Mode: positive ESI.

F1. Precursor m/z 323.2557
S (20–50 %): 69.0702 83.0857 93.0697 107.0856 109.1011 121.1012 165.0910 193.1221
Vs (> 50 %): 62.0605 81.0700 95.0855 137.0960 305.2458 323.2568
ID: Ion formula C20H35O3+; adduct and structure open. RT = 287 s.
Peak formulas, by exact mass: 69.0702 = C5H9+; 81.0700 = C6H9+; 83.0857 = C6H11+; 93.0697 = C7H9+; 95.0855 = C7H11+; 107.0856 = C8H11+; 109.1011 = C8H13+; 121.1012 = C9H13+; 137.0960 = C9H13O+; 165.0910 = C10H13O2+; 193.1221 = C12H17O2+; 305.2458 = C20H33O2+ (loss of H2O); 323.2568 = C20H35O3+ (precursor)

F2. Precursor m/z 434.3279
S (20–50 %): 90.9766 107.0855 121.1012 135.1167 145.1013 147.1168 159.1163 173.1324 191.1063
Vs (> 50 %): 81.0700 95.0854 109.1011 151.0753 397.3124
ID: Ion formula C26H44NO4+; adduct and structure open. RT = 288 s.
Peak formulas, by exact mass: 81.0700 = C6H9+; 95.0854 = C7H11+; 107.0855 = C8H11+; 109.1011 = C8H13+; 121.1012 = C9H13+; 135.1167 = C10H15+; 145.1013 = C11H13+; 147.1168 = C11H15+; 151.0753 = C9H11O2+; 159.1163 = C12H15+; 173.1324 = C13H17+; 191.1063 = C12H15O2+

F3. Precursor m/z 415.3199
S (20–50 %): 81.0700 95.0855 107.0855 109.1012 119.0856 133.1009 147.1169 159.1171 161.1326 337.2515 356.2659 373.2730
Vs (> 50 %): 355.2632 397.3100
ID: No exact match. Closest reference: Muricholic acid, CC(CCC(=O)O)C1CCC2C3C(O)C(O)C4CC(O)CCC4(C)C3CCC12C ([M+H-2H2O]+ 373.2737), shifted by +42.0470 (+C3H6). Ion formula C27H43O3+. Treat the relationship as a lead only. RT = 290 s.
Peak formulas, by exact mass: 81.0700 = C6H9+; 95.0855 = C7H11+; 107.0855 = C8H11+; 109.1012 = C8H13+; 119.0856 = C9H11+; 133.1009 = C10H13+; 147.1169 = C11H15+; 159.1171 = C12H15+; 161.1326 = C12H17+; 337.2515 = C24H33O+ (loss of C3H10O2); 355.2632 = C24H35O2+ (loss of C3H8O); 373.2730 = C24H37O3+ (loss of C3H6); 397.3100 = C27H41O2+ (loss of H2O)

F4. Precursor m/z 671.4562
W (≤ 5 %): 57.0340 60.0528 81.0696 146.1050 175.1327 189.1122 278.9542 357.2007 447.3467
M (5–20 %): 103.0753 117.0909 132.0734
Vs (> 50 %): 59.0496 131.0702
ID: Ion formula C33H67O13+; adduct and structure open. Another ion of the same compound would help confirm this. RT = 291 s.
Peak formulas, by exact mass: 59.0496 = C3H7O+; 103.0753 = C5H11O2+; 117.0909 = C6H13O2+; 131.0702 = C6H11O3+

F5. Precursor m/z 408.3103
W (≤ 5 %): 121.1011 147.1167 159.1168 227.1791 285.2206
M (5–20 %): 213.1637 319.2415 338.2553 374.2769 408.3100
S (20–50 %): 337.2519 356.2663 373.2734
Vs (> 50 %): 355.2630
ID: Ion formula C24H42NO4+; adduct and structure open. Likely class: Steroids and steroid derivatives. RT = 298 s.
Peak formulas, by exact mass: 159.1168 = C12H15+; 213.1637 = C16H21+; 319.2415 = C24H31+ (loss of H11NO4); 337.2519 = C24H33O+ (loss of H9NO3); 355.2630 = C24H35O2+ (loss of 2 H2O + NH3); 373.2734 = C24H37O3+ (loss of H2O + NH3); 408.3100 = C24H42NO4+ (precursor)

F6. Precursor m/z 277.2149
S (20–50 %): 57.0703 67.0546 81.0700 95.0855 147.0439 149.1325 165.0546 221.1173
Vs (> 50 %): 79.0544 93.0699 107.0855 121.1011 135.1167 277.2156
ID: C18H30O3, seen as [M+H-H2O]+: FA 18:3;O. The places of the oxygens and of any double bond are not determined. (fatty acid). RT = 302 s.
Peak formulas, by exact mass: 57.0703 = C4H9+; 67.0546 = C5H7+; 79.0544 = C6H7+; 81.0700 = C6H9+; 93.0699 = C7H9+; 95.0855 = C7H11+; 107.0855 = C8H11+; 121.1011 = C9H13+; 135.1167 = C10H15+; 149.1325 = C11H17+; 277.2156 = C18H29O2+ (precursor)

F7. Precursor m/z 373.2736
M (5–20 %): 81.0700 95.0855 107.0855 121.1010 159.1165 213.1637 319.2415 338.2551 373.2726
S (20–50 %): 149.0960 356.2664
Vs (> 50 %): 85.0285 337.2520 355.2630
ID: Ion formula C24H37O3+; adduct and structure open. Likely class: Steroids and steroid derivatives. RT = 302 s.
Peak formulas, by exact mass: 81.0700 = C6H9+; 85.0285 = C4H5O2+; 95.0855 = C7H11+; 107.0855 = C8H11+; 121.1010 = C9H13+; 149.0960 = C10H13O+; 159.1165 = C12H15+; 213.1637 = C16H21+; 319.2415 = C24H31+ (loss of 3 H2O); 337.2520 = C24H33O+ (loss of 2 H2O); 355.2630 = C24H35O2+ (loss of H2O); 373.2726 = C24H37O3+ (precursor)

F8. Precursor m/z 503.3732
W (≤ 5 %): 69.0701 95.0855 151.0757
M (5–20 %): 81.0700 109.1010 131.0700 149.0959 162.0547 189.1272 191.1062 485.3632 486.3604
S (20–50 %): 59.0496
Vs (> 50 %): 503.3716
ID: The ion is best explained as C31H51O5+. RT = 303 s.
Peak formulas, by exact mass: 59.0496 = C3H7O+; 69.0701 = C5H9+; 81.0700 = C6H9+; 95.0855 = C7H11+; 109.1010 = C8H13+; 131.0700 = C6H11O3+; 149.0959 = C10H13O+; 151.0757 = C9H11O2+; 189.1272 = C13H17O+; 191.1062 = C12H15O2+; 485.3632 = C31H49O4+ (loss of H2O); 503.3716 = C31H51O5+ (precursor)

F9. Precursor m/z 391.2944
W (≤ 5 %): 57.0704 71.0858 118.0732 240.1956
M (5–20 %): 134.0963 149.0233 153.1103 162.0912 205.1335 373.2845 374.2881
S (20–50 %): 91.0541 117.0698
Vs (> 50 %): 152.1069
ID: Likely formula C23H38N2O3 ([M+H]+, ion C23H39N2O3+). Likely class: Carboxylic acids and derivatives. RT = 307 s.
Peak formulas, by exact mass: 91.0541 = C7H7+; 117.0698 = C9H9+; 134.0963 = C9H12N+; 149.0233 = C8H5O3+; 152.1069 = C9H14NO+; 162.0912 = C10H12NO+; 205.1335 = C12H17N2O+; 373.2845 = C23H37N2O2+ (loss of H2O)
Chance of each structure for C23H38N2O3 [M+H]+: 16% CCCCCCCCCCC(=O)NC(C)C(=O)NC(CO)Cc1ccccc1 (in silico); 84% something else

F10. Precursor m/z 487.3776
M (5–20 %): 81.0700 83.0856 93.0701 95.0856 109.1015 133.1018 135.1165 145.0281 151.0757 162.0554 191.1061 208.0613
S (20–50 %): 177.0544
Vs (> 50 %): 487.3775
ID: Ion formula C31H51O4+; adduct and structure open. RT = 309 s.
Peak formulas, by exact mass: 81.0700 = C6H9+; 83.0856 = C6H11+; 93.0701 = C7H9+; 95.0856 = C7H11+; 109.1015 = C8H13+; 133.1018 = C10H13+; 135.1165 = C10H15+; 145.0281 = C9H5O2+; 151.0757 = C9H11O2+; 177.0544 = C10H9O3+; 191.1061 = C12H15O2+; 487.3775 = C31H51O4+ (precursor)

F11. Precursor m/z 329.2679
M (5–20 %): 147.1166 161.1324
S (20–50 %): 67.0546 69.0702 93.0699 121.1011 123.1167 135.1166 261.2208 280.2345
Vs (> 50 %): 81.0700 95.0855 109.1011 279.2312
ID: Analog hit: 8-hydroxy-8-(3-octyloxiran-2-yl)octanoic acid | CCCCCCCCC1OC1C(O)CCCCCCC(=O)O | [M+H]+ | delta +14.0157 | +CH2. That gives C19H36O4 ([M+H]+). Suggests one more CH2 (methylated form or homolog). The scaffold is a hypothesis. RT = 309 s.
Peak formulas, by exact mass: 81.0700 = C6H9+; 93.0699 = C7H9+; 95.0855 = C7H11+; 109.1011 = C8H13+; 121.1011 = C9H13+; 123.1167 = C9H15+; 135.1166 = C10H15+; 147.1166 = C11H15+; 161.1324 = C12H17+; 261.2208 = C18H29O+ (loss of CH8O3); 279.2312 = C18H31O2+ (loss of CH6O2)

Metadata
Sample origin: Mus musculus
Mass spectrometer: Q Exactive
Strain: C57BL/6N
Method: C18 UHPLC, Q Exactive, positive mode
Material: feces
Title: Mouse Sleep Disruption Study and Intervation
Tags: Sleep Disruption
